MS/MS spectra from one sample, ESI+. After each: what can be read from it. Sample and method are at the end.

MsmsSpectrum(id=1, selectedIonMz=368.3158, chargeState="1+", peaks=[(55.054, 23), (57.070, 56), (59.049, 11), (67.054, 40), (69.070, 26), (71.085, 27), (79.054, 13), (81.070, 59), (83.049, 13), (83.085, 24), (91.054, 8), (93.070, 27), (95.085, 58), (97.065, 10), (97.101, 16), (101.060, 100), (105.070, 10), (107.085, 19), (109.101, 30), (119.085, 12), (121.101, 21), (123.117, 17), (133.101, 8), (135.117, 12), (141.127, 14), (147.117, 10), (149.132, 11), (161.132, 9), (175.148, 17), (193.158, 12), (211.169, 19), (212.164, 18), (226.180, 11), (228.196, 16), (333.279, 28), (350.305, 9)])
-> The ion is C22H42NO3+. tR 66 s. Collision energy 35.
Peaks:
  350.305: C22H40NO2+ (loss of H2O)
  333.279: C22H37O2+ (loss of H2O + NH3)
  228.196: C13H26NO2+
  226.180: C13H24NO2+
  212.164: C12H22NO2+
  211.169: C13H23O2+
  193.158: C13H21O+
  175.148: C13H19+
  161.132: C12H17+
  149.132: C11H17+
  147.117: C11H15+
  141.127: C9H17O+
  135.117: C10H15+
  133.101: C10H13+
  123.117: C9H15+
  121.101: C9H13+
  119.085: C9H11+
  109.101: C8H13+
  107.085: C8H11+
  105.070: C8H9+
  101.060: C5H9O2+
  97.101: C7H13+
  97.065: C6H9O+
  95.085: C7H11+
  93.070: C7H9+
  91.054: C7H7+
  83.085: C6H11+
  83.049: C5H7O+
  81.070: C6H9+
  79.054: C6H7+
  71.085: C5H11+
  69.070: C5H9+
  67.054: C5H7+
  59.049: C3H7O+
  57.070: C4H9+
  55.054: C4H7+

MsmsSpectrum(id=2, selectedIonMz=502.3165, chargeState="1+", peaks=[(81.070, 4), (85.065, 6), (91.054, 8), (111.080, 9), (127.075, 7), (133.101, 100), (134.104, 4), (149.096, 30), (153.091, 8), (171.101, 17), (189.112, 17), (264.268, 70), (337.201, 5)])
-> The ion is C29H44NO6+. tR 66 s. Collision energy 35.
Peaks:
  337.201: C19H29O5+
  264.268: C18H34N+
  189.112: C9H17O4+
  171.101: C9H15O3+
  153.091: C9H13O2+
  149.096: C10H13O+
  133.101: C10H13+
  127.075: C7H11O2+
  111.080: C7H11O+
  91.054: C7H7+
  85.065: C5H9O+
  81.070: C6H9+

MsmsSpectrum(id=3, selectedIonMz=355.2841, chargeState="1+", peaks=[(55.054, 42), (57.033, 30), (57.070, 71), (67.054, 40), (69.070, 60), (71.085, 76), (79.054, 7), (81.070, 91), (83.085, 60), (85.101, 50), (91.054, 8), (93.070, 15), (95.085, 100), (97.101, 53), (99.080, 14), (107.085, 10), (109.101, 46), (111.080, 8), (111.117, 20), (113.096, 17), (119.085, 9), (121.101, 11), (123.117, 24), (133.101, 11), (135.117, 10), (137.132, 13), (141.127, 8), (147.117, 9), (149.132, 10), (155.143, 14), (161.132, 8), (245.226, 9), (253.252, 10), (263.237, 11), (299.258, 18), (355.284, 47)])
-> The ion is C21H39O4+. tR 67 s. Collision energy 35.
Peaks:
  355.284: precursor
  299.258: C18H35O3+ (loss of C3H4O)
  263.237: C18H31O+ (loss of C3H8O3)
  253.252: C17H33O+
  245.226: C18H29+
  161.132: C12H17+
  155.143: C10H19O+
  149.132: C11H17+
  147.117: C11H15+
  141.127: C9H17O+
  137.132: C10H17+
  135.117: C10H15+
  133.101: C10H13+
  123.117: C9H15+
  121.101: C9H13+
  119.085: C9H11+
  113.096: C7H13O+
  111.117: C8H15+
  111.080: C7H11O+
  109.101: C8H13+
  107.085: C8H11+
  99.080: C6H11O+
  97.101: C7H13+
  95.085: C7H11+
  93.070: C7H9+
  91.054: C7H7+
  85.101: C6H13+
  83.085: C6H11+
  81.070: C6H9+
  79.054: C6H7+
  71.085: C5H11+
  69.070: C5H9+
  67.054: C5H7+
  57.070: C4H9+
  57.033: C3H5O+
  55.054: C4H7+

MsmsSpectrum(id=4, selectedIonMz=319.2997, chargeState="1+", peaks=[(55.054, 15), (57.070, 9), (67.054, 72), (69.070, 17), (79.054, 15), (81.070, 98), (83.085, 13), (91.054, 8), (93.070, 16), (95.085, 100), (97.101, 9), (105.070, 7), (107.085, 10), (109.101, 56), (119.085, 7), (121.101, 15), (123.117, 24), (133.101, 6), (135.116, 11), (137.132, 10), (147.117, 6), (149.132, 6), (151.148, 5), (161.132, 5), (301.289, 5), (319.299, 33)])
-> The ion is C22H39O+. tR 68 s. Collision energy 35.
Peaks:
  319.299: precursor
  301.289: C22H37+ (loss of H2O)
  161.132: C12H17+
  151.148: C11H19+
  149.132: C11H17+
  147.117: C11H15+
  137.132: C10H17+
  135.116: C10H15+
  133.101: C10H13+
  123.117: C9H15+
  121.101: C9H13+
  119.085: C9H11+
  109.101: C8H13+
  107.085: C8H11+
  105.070: C8H9+
  97.101: C7H13+
  95.085: C7H11+
  93.070: C7H9+
  91.054: C7H7+
  83.085: C6H11+
  81.070: C6H9+
  79.054: C6H7+
  69.070: C5H9+
  67.054: C5H7+
  57.070: C4H9+
  55.054: C4H7+

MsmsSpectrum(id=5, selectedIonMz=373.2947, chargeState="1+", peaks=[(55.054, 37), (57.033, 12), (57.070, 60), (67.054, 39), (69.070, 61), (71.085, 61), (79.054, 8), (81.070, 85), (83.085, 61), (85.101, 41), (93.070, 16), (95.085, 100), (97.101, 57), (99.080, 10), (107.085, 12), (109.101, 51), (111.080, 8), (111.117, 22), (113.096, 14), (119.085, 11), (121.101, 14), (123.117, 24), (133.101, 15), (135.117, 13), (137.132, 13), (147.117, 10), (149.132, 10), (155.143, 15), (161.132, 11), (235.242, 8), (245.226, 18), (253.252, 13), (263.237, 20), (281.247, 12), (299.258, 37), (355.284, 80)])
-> The ion is C21H41O5+. tR 68 s. Collision energy 35.
Peaks:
  355.284: C21H39O4+ (loss of H2O)
  299.258: C18H35O3+ (loss of C3H6O2)
  281.247: C18H33O2+ (loss of C3H8O3)
  263.237: C18H31O+
  253.252: C17H33O+
  245.226: C18H29+
  235.242: C17H31+
  161.132: C12H17+
  155.143: C10H19O+
  149.132: C11H17+
  147.117: C11H15+
  137.132: C10H17+
  135.117: C10H15+
  133.101: C10H13+
  123.117: C9H15+
  121.101: C9H13+
  119.085: C9H11+
  113.096: C7H13O+
  111.117: C8H15+
  111.080: C7H11O+
  109.101: C8H13+
  107.085: C8H11+
  99.080: C6H11O+
  97.101: C7H13+
  95.085: C7H11+
  93.070: C7H9+
  85.101: C6H13+
  83.085: C6H11+
  81.070: C6H9+
  79.054: C6H7+
  71.085: C5H11+
  69.070: C5H9+
  67.054: C5H7+
  57.070: C4H9+
  57.033: C3H5O+
  55.054: C4H7+

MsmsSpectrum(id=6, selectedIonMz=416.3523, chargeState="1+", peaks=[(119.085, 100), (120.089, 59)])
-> The ion is C27H46NO2+. tR 69 s. Collision energy 35.
Peaks:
  119.085: C9H11+

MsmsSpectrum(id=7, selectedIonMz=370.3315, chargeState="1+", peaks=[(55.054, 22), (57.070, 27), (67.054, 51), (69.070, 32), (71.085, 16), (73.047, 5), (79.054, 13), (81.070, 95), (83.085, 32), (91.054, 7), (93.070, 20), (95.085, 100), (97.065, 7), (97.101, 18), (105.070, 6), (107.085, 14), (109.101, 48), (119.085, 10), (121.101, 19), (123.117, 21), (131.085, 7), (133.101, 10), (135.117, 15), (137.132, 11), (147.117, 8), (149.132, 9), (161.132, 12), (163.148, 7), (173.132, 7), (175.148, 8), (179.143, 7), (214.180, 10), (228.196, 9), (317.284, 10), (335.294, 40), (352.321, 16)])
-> Ion C22H44NO3+, likely [M+H]+ of C22H43NO3; structure open. tR 69 s. Collision energy 35.
Peaks:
  352.321: C22H42NO2+ (loss of H2O)
  335.294: C22H39O2+ (loss of H2O + NH3)
  317.284: C22H37O+ (loss of 2 H2O + NH3)
  228.196: C13H26NO2+
  214.180: C12H24NO2+
  179.143: C12H19O+
  175.148: C13H19+
  173.132: C13H17+
  163.148: C12H19+
  161.132: C12H17+
  149.132: C11H17+
  147.117: C11H15+
  137.132: C10H17+
  135.117: C10H15+
  133.101: C10H13+
  131.085: C10H11+
  123.117: C9H15+
  121.101: C9H13+
  119.085: C9H11+
  109.101: C8H13+
  107.085: C8H11+
  105.070: C8H9+
  97.101: C7H13+
  97.065: C6H9O+
  95.085: C7H11+
  93.070: C7H9+
  91.054: C7H7+
  83.085: C6H11+
  81.070: C6H9+
  79.054: C6H7+
  71.085: C5H11+
  69.070: C5H9+
  67.054: C5H7+
  57.070: C4H9+
  55.054: C4H7+

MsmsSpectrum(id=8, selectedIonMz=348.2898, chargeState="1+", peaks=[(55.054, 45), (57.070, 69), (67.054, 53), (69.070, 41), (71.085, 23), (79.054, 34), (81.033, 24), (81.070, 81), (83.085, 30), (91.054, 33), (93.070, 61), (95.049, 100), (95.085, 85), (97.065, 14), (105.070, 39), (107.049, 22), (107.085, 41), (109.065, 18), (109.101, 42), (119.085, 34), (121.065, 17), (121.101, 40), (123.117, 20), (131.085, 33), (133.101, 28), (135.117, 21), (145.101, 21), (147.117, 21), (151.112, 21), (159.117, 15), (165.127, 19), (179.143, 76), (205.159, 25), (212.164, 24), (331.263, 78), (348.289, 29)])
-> Best ion formula, uncertain: C22H38NO2+. tR 69 s. Collision energy 35.
Peaks:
  348.289: precursor
  331.263: C22H35O2+ (loss of NH3)
  212.164: C12H22NO2+
  205.159: C14H21O+
  179.143: C12H19O+
  165.127: C11H17O+
  159.117: C12H15+
  151.112: C10H15O+
  147.117: C11H15+
  145.101: C11H13+
  135.117: C10H15+
  133.101: C10H13+
  131.085: C10H11+
  123.117: C9H15+
  121.101: C9H13+
  121.065: C8H9O+
  119.085: C9H11+
  109.101: C8H13+
  109.065: C7H9O+
  107.085: C8H11+
  107.049: C7H7O+
  105.070: C8H9+
  97.065: C6H9O+
  95.085: C7H11+
  95.049: C6H7O+
  93.070: C7H9+
  91.054: C7H7+
  83.085: C6H11+
  81.070: C6H9+
  81.033: C5H5O+
  79.054: C6H7+
  71.085: C5H11+
  69.070: C5H9+
  67.054: C5H7+
  57.070: C4H9+
  55.054: C4H7+

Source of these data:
Species: Homo sapiens
MS platform: Thermo Orbitrap Fusion Lumos Tribrid
Method: HILIC positive mode
Material: CAR-T cells
Treatment: untreated control
Health: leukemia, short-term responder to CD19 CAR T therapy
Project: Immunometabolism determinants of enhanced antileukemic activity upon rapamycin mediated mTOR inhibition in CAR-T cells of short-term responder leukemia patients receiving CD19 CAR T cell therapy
